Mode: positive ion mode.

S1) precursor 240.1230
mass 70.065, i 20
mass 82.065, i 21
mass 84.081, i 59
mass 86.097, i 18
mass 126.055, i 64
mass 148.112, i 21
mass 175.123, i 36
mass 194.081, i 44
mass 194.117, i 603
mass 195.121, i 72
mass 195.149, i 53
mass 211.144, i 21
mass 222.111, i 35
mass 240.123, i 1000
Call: Peaks explained: 222.111 C12H16NO3+, 194.117 C11H16NO2+, 194.081 C10H12NO3+, 126.055 C6H8NO2+, 84.081 C5H10N+. Ion C12H18NO4+, likely [M+H]+ of C12H17NO4; structure open. Class: Carboxylic acids and derivatives. Elutes at 115 s.

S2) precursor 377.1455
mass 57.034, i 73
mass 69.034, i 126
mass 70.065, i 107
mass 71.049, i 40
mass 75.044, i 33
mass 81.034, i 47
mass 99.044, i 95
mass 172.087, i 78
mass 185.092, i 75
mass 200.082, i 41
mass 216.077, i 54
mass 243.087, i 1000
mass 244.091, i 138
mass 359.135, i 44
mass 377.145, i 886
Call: [M+H]+ of Riboflavin (C17H20N4O6); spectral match. Cc1cc2nc3c(=O)[nH]c(=O)nc-3n(CC(O)C(O)C(O)CO)c2cc1C. Class: Organoheterocyclic compounds > Pteridines and derivatives. Elutes at 121 s.

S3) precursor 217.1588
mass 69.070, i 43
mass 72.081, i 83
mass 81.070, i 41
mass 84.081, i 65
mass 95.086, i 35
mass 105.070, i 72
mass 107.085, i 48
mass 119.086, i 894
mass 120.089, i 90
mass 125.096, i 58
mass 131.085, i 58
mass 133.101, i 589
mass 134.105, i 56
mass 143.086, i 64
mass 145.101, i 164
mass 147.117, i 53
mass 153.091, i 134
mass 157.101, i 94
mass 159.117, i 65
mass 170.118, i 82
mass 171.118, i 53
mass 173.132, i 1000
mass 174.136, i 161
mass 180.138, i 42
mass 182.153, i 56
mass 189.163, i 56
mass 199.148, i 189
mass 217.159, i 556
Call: The ion is C15H21O+. Elutes at 129 s.

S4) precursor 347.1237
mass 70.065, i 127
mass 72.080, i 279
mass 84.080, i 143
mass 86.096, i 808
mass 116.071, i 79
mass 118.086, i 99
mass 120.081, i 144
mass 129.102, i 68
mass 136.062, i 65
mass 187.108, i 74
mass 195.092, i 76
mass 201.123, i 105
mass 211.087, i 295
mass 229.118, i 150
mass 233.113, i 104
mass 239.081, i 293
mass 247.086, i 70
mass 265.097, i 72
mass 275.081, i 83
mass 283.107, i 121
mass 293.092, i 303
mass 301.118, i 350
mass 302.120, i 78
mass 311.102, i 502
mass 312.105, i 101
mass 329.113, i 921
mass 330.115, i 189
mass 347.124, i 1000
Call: Main product ions: 329.113 C17H17N2O5+, 86.096 C5H12N+. Tentative composition C17H19N2O6+. Elutes at 108 s.
Chance of each structure for C17H18N2O6 [M+H]+: 0.11 O=C(O)c1cc2c([nH]c3ccccc32)c(C(O)CC(O)C(O)CO)n1 (in silico); 0.89 not listed

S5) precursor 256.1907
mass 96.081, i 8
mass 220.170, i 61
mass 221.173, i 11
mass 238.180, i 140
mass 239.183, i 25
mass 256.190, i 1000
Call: Ion C14H26NO3+, likely [M+H]+ of C14H25NO3; structure open. Elutes at 105 s.

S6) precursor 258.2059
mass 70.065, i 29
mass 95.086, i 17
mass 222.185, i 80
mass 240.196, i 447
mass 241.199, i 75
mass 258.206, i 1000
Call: Fragment formulas: 240.196 C14H26NO2+, 222.185 C14H24NO+, 70.065 C4H8N+. Ion C14H28NO3+, likely [M+H]+ of C14H27NO3; structure open. Elutes at 129 s.
Chance of each structure for C14H27NO3 [M+H]+: 0.21 CC1NC(CCCCCCCC(=O)O)CCC1O; 0.79 not listed

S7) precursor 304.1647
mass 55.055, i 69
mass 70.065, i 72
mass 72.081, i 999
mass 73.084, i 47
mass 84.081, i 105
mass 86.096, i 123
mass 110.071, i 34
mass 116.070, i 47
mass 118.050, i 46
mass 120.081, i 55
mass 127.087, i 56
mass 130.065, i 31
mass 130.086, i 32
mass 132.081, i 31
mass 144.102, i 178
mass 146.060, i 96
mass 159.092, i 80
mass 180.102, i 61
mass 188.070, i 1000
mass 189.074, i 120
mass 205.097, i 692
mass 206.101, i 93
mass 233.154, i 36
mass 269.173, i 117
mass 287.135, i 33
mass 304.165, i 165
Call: Characteristic ions: 72.081 valine immonium. [M+H]+ of Val-trp (C16H21N3O3); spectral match. OC(=O)C(Cc1c[nH]c2ccccc12)NC(=O)C(N)C(C)C. Belongs to Organic acids and derivatives / Carboxylic acids and derivatives. Elutes at 116 s.

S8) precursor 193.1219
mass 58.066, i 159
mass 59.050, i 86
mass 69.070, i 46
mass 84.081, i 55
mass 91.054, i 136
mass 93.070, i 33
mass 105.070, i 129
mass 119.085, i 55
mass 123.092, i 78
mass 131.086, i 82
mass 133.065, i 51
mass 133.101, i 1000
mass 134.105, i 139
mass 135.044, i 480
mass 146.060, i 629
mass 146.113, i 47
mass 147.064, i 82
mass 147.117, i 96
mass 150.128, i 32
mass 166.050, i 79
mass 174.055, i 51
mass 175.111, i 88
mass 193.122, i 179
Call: The ion is C12H17O2+. Elutes at 123 s.

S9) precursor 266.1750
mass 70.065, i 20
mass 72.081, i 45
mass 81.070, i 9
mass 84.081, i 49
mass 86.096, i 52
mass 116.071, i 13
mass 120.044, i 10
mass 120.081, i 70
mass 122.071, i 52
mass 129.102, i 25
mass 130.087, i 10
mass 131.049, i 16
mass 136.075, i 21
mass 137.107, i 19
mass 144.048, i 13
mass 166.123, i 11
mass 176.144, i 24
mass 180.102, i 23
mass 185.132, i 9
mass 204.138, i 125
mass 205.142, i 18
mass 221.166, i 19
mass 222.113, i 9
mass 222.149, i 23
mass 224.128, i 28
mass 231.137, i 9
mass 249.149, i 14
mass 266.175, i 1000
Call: The ion is C15H24NO3+. Elutes at 113 s.

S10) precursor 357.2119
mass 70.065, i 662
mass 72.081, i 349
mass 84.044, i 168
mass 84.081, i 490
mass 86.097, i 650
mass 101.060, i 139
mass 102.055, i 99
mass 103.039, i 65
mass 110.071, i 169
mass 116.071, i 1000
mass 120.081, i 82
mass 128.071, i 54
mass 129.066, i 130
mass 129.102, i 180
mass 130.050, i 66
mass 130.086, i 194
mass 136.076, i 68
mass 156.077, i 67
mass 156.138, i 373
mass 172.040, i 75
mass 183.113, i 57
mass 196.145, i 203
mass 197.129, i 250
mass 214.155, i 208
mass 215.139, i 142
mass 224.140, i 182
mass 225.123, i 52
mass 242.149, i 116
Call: Main product ions: 116.071 C5H10NO2+, 86.097 C5H12N+, 70.065 C4H8N+. Ion C16H29N4O5+, likely [M+H]+ of C16H28N4O5; structure open. Class: Carboxylic acids and derivatives. Elutes at 104 s.
Chance of each structure for C16H28N4O5 [M+H]+: 0.14 Gln-Ile-Pro, CCC(C)C(NC(=O)C(N)CCC(N)=O)C(=O)N1CCCC1C(=O)O; 0.08 Gln-Leu-Pro, CC(C)CC(NC(=O)C(N)CCC(N)=O)C(=O)N1CCCC1C(=O)O; 0.78 not listed

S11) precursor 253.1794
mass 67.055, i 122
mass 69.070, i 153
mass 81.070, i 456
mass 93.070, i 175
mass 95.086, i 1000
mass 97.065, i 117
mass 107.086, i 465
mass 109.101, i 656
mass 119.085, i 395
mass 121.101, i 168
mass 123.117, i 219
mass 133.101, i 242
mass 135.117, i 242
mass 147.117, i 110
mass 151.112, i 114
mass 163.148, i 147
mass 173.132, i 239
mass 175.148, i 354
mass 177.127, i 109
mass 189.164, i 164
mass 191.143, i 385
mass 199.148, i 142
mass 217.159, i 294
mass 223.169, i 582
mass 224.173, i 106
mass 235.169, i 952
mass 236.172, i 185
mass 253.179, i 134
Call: Ion C15H25O3+, likely [M+H]+ of C15H24O3; structure open. Elutes at 128 s.

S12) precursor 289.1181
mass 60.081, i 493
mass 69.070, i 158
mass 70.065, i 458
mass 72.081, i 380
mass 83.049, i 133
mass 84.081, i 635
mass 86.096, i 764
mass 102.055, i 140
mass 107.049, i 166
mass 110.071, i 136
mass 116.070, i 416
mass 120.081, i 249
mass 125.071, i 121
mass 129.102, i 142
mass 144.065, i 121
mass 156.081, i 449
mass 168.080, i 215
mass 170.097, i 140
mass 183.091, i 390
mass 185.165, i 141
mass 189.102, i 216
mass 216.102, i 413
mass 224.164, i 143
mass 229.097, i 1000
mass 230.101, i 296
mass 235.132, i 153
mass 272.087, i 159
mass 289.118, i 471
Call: Fragments: 229.097 C13H13N2O2+, 156.081 C11H10N+, 86.096 C5H12N+, 84.081 C5H10N+, 70.065 C4H8N+, 60.081 C3H10N+. Ion C15H17N2O4+, likely [M+H]+ of C15H16N2O4; structure open. Elutes at 123 s.

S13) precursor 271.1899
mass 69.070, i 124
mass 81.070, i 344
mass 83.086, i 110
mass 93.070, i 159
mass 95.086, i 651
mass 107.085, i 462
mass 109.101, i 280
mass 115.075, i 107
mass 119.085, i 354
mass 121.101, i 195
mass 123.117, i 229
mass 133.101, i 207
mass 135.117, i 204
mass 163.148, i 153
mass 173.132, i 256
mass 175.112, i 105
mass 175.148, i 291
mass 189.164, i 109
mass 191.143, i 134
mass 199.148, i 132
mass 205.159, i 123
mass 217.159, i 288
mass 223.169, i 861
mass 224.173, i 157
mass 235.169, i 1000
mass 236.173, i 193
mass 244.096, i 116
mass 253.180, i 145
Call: Assigned ions: 235.169 C15H23O2+, 223.169 C14H23O2+. Ion C15H27O4+, likely [M+H]+ of C15H26O4; structure open. Elutes at 128 s.
Chance of each structure for C15H26O4 [M+H]+: 0.05 CC1CCC2C(C)(C)CC(C)(CO)C2(O)C1C(=O)O; 0.05 CC1(CO)C(O)CCC2(C)C1CCCC21OCCO1; 0.90 not listed

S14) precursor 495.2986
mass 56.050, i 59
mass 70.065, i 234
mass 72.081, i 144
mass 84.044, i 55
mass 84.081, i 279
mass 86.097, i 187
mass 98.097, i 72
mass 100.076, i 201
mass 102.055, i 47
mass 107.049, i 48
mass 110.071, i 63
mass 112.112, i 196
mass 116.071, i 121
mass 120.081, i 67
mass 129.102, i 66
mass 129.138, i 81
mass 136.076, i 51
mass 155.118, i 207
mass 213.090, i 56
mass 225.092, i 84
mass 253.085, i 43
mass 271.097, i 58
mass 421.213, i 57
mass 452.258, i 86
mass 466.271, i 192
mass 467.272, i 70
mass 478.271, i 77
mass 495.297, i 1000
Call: Main product ions: 466.271 C27H36N3O4+, 155.118 C8H15N2O+, 112.112 C7H14N+, 100.076 C5H10NO+, 84.081 C5H10N+, 70.065 C4H8N+. Ion C28H39N4O4+, likely [M+H]+ of C28H38N4O4; structure open. Class: Macrolactams. Elutes at 119 s.
Chance of each structure for C28H38N4O4 [M+H]+: 0.17 O=C1CC2NCCCNCCCCN(CCCN1)C(=O)CCc1ccc(O)c(c1)Oc1ccc2cc1 (in silico); 0.03 O=C1CC2NCCCNCCCCN(CCCN1)C(=O)C(Cc1ccc(O)cc1)c1cc2ccc1O (in silico); 0.80 not listed

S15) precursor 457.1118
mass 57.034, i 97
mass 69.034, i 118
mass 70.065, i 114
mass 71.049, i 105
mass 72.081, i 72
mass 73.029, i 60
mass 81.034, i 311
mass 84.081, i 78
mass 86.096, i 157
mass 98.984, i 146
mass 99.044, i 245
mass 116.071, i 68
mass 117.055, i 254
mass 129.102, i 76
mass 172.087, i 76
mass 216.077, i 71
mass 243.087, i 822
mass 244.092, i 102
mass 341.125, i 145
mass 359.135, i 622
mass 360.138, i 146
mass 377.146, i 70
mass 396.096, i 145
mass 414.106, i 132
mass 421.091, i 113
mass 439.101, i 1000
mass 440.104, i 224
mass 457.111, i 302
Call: Putatively flavin mononucleotide (C17H21N4O9P, [M+H]+): Cc1cc2nc3c(=O)[nH]c(=O)nc-3n(CC(O)C(O)C(O)COP(=O)(O)O)c2cc1C. (Nucleosides, nucleotides, and analogues / Flavin nucleotides). Elutes at 107 s.

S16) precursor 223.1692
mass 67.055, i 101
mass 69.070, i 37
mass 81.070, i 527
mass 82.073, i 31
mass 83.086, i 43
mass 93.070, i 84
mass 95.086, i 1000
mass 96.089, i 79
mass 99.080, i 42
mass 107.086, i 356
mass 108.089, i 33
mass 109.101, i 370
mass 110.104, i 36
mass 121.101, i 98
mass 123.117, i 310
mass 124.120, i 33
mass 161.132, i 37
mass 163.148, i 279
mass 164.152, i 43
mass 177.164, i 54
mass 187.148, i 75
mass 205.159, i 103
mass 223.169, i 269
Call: The ion is C14H23O2+. Elutes at 128 s.

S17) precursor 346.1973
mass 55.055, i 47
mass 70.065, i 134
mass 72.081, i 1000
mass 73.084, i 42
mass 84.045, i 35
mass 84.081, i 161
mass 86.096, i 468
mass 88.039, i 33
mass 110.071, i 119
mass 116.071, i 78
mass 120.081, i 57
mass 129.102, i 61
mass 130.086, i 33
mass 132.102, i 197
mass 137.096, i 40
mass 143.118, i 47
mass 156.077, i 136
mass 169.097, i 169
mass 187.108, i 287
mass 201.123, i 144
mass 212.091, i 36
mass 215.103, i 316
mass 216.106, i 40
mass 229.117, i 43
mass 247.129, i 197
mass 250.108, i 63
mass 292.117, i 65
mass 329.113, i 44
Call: Ion C15H28N3O6+, likely [M+H]+ of C15H27N3O6; structure open. Class: Polypeptides. Elutes at 113 s.
Chance of each structure for C15H27N3O6 [M+H]+: 0.09 Val-Asp-Ile, CCC(C)C(NC(=O)C(CC(=O)O)NC(=O)C(N)C(C)C)C(=O)O; 0.07 Val-Asp-Leu, CC(C)CC(NC(=O)C(CC(=O)O)NC(=O)C(N)C(C)C)C(=O)O; 0.84 not listed

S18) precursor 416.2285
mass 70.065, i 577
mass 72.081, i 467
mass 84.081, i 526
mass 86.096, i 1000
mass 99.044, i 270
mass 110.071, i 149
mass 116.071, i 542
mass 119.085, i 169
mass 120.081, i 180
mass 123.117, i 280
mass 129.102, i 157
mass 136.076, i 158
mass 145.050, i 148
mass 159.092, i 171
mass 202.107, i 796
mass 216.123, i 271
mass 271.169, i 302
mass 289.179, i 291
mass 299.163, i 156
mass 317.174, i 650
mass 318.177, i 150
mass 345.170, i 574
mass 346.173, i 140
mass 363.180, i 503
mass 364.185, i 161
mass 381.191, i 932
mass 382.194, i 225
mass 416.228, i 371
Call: The ion is C20H34NO8+. Elutes at 130 s.

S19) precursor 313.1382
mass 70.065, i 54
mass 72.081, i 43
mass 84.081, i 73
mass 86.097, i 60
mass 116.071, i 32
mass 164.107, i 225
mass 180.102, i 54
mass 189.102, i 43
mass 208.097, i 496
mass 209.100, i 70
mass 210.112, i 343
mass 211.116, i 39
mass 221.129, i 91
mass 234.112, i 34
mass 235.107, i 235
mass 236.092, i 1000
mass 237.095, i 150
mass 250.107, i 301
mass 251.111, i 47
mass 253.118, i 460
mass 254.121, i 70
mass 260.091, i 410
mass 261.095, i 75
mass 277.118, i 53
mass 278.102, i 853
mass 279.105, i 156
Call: The ion is C14H21N2O6+. Class: Carboxylic acids and derivatives. Elutes at 115 s.

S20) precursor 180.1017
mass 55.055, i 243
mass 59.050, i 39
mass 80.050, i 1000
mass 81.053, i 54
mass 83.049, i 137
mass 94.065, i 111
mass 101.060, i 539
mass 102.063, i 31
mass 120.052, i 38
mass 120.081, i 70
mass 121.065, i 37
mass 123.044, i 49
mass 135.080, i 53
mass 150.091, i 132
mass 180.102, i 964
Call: The ion is C10H14NO2+. Elutes at 113 s.

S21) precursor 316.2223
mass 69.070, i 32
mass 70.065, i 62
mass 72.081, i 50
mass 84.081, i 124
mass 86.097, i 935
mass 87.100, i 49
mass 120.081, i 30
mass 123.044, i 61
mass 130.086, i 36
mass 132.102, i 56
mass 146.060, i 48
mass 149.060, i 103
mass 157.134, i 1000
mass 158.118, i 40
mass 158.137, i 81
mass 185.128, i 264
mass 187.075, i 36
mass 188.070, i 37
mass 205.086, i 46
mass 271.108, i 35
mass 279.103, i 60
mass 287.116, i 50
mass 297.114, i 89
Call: Ion C15H30N3O4+, likely [M+H]+ of C15H29N3O4; structure open. Elutes at 131 s.
Chance of each structure for C15H29N3O4 [M+H]+: 0.08 Ala-Ile-Ile, CCC(C)C(NC(=O)C(NC(=O)C(C)N)C(C)CC)C(=O)O; 0.06 Ala-Ile-Leu, CCC(C)C(NC(=O)C(C)N)C(=O)NC(CC(C)C)C(=O)O; 0.05 Ala-Leu-Ile, CCC(C)C(NC(=O)C(CC(C)C)NC(=O)C(C)N)C(=O)O; 0.03 Ala-Leu-Leu, CC(C)CC(NC(=O)C(CC(C)C)NC(=O)C(C)N)C(=O)O; 0.78 not listed

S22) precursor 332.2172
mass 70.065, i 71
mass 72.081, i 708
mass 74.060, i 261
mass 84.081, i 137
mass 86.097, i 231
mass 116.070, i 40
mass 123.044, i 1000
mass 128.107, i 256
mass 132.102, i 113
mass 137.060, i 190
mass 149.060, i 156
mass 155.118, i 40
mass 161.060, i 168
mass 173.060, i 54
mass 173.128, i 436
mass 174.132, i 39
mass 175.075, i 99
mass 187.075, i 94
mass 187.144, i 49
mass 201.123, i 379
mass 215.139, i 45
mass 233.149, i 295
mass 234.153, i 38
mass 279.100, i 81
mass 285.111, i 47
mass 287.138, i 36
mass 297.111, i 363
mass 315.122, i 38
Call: Ion C15H30N3O5+, likely [M+H]+ of C15H29N3O5; structure open. Elutes at 116 s.

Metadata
Source: Mus musculus
Acquired on: Q Exactive
Preparation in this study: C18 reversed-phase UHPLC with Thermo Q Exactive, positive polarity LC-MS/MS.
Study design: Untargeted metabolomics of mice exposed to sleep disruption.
Strain: C57BL/6N
Treatment: sleep disruption (group not specified)
Method: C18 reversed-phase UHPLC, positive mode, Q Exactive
Data set: ONR MouseStudy
Tags: Sleep disruption
Accession: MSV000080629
